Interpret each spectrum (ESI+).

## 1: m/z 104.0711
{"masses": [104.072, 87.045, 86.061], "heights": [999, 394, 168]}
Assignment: The ion is C4H10NO2+. Eluted at 0.3 min.
Peak formulas, by exact mass: 86.061 C4H8NO+ (H2O lost) | 87.045 C4H7O2+ (NH3 lost) | 104.072 precursor
Ranked candidates: gamma-Butyrolactone, O=C1CCCO1 as [M+NH4]+, p=0.14 | gamma-Aminobutyric acid, NCCCC(=O)O as [M+H]+, p=0.10 | HBA, CC(O)CC(N)=O as [M+H]+, p=0.08 | other, p=0.68

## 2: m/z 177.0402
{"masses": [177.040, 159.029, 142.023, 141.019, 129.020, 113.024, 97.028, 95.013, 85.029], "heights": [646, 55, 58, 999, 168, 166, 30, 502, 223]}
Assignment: C6H8O6, seen as [M+H]+. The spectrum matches Ascorbic acid, OCC(O)C1OC(=O)C(O)=C1O (MSI level 2). Eluted at 0.3 min.
Peak formulas, by exact mass: 85.029 C4H5O2+ (C2H4O4 lost) | 95.013 C5H3O2+ (CH6O4 lost) | 97.028 C5H5O2+ (CH4O4 lost) | 113.024 C5H5O3+ (CH2O2 + H2O lost) | 141.019 C6H5O4+ (2 H2O lost) | 177.040 precursor

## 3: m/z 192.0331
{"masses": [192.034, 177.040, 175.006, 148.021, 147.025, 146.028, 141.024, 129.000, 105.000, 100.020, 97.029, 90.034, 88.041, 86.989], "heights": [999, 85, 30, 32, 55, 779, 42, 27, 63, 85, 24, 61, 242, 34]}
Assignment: C6H10NO4S+; most likely C6H9NO4S as [M+H]+. No structure assigned. Eluted at 0.4 min.
Peak formulas, by exact mass: 86.989 C3H3OS+ | 88.041 C3H6NO2+ | 90.034 C6H4N+ | 105.000 C3H5O2S+ (C3H5NO2 lost) | 146.028 C5H8NO2S+ (CH2O2 lost) | 192.034 precursor
Ranked candidates for C6H9NO4S [M+H]+: 2-methyl-1,3-thiazolidine-2,4-dicarboxylic acid, CC1(C(=O)O)NC(C(=O)O)CS1, p=0.50 | 2-(carboxymethyl)-1,3-thiazolidine-4-carboxylic acid, O=C(O)CC1NC(C(=O)O)CS1, p=0.08 | 2-methyl-1,3-thiazolidine-2,5-dicarboxylic acid, CC1(C(=O)O)NCC(C(=O)O)S1, p=0.05 | thiomorpholine-3,5-dicarboxylic acid, O=C(O)C1CSCC(C(=O)O)N1, p=0.04 | other, p=0.33

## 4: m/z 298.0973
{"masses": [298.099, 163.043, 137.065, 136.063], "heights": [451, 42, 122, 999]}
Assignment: 5'-methylthioadenosine, CSCC1OC(n2cnc3c(N)ncnc32)C(O)C1O or a close isomer (C11H15N5O3S, [M+H]+). Eluted at 1.8 min.
Peak formulas, by exact mass: 136.063 C5H6N5+ | 163.043 C6H11O3S+ | 298.099 precursor
Ranked candidates for C11H15N5O3S [M+H]+: 5'-methylthioadenosine, CSCC1OC(n2cnc3c(N)ncnc32)C(O)C1O, p=0.46 | other, p=0.54

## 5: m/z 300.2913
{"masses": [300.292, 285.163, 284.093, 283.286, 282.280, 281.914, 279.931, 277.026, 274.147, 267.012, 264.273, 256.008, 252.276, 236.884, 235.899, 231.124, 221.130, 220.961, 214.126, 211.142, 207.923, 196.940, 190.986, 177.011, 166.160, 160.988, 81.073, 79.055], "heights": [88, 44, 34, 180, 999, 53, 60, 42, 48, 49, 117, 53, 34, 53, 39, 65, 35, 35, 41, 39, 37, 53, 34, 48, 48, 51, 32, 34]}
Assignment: C18H38NO2+; most likely C18H37NO2 as [M+H]+. No structure assigned. Eluted at 3.8 min.
Peak formulas, by exact mass: 282.280 C18H36NO+ (H2O lost) | 300.292 precursor

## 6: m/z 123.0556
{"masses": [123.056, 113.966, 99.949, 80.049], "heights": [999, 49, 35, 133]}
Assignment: C6H7N2O+; most likely C6H6N2O as [M+H]+. No structure assigned. Eluted at 5.3 min.
Peak formulas, by exact mass: 80.049 C5H6N+ (HNCO lost) | 123.056 precursor
Ranked candidates for C6H6N2O [M+H]+: Nicotinamide, NC(=O)c1cccnc1, p=0.49 | Isonicotinamide, NC(=O)c1ccncc1, p=0.14 | 4H-pyrrolo[1,2-e][1,2,5]oxadiazine, C1=NOc2cccn2C1, p=0.08 | other, p=0.29

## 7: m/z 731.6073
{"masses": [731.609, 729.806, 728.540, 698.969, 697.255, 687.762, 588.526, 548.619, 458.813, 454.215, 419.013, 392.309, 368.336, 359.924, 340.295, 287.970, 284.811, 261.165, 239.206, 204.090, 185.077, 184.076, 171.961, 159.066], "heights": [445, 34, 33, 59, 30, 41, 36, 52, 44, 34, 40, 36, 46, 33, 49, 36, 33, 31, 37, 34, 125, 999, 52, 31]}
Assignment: The ion is C41H84N2O6P+. Eluted at 10.2 min.
Peak formulas, by exact mass: 184.076 C12H10NO+ | 731.609 precursor

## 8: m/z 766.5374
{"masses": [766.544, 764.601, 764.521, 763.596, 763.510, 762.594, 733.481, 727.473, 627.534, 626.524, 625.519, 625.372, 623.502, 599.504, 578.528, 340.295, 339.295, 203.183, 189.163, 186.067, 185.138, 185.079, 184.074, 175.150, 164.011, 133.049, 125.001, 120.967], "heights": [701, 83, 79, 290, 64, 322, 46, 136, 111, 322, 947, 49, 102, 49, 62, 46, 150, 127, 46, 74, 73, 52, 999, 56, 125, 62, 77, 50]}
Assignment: The ion is C43H77NO8P+. Likely class: Glycerophospholipids. Eluted at 11.4 min.
Peak formulas, by exact mass: 125.001 C2H6O4P+ | 133.049 C5H9O4+ | 164.011 C4H7NO4P+ | 175.150 C13H19+ | 184.074 C5H15NO4P+ | 189.163 C14H21+ | 599.504 C39H67O4+ | 625.519 C41H69O4+ | 627.534 C41H71O4+ | 766.544 precursor

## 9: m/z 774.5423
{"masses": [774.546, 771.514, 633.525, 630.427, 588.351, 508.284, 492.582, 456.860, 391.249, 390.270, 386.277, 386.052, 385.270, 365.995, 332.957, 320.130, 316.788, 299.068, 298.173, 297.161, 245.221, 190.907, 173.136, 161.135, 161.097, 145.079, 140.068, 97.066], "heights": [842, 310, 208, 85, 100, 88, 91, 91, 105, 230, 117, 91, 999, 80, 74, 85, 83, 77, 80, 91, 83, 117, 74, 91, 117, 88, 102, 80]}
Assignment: The ion is C45H77NO7P+. Eluted at 11.6 min.
Peak formulas, by exact mass: 97.066 C6H9O+ | 161.097 C11H13O+ | 299.068 C13H16O6P+ | 320.130 C20H18NO3+ | 385.270 C18H42O6P+ | 508.284 C27H43NO6P+ | 630.427 C37H61NO5P+ | 633.525 C43H69O3+ | 774.546 precursor

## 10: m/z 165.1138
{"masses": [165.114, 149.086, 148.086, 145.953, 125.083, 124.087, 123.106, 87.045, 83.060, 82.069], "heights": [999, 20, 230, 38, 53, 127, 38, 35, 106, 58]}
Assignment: The ion is C8H13N4+. Eluted at 14.7 min.
Peak formulas, by exact mass: 83.060 C4H7N2+ (C4H6N2 lost) | 124.087 C6H10N3+ (C2H3N lost) | 125.083 C5H9N4+ (C3H4 lost) | 148.086 C8H10N3+ (NH3 lost) | 165.114 precursor

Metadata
Species: Mus musculus
Mass spectrometer: Bruker impact HD (Q-TOF)
Preparation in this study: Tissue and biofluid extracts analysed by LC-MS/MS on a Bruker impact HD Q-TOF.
Time: embryonic day 17.5
Data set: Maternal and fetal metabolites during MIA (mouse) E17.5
Tags: Microbiome, pregnancy, fetomaternal
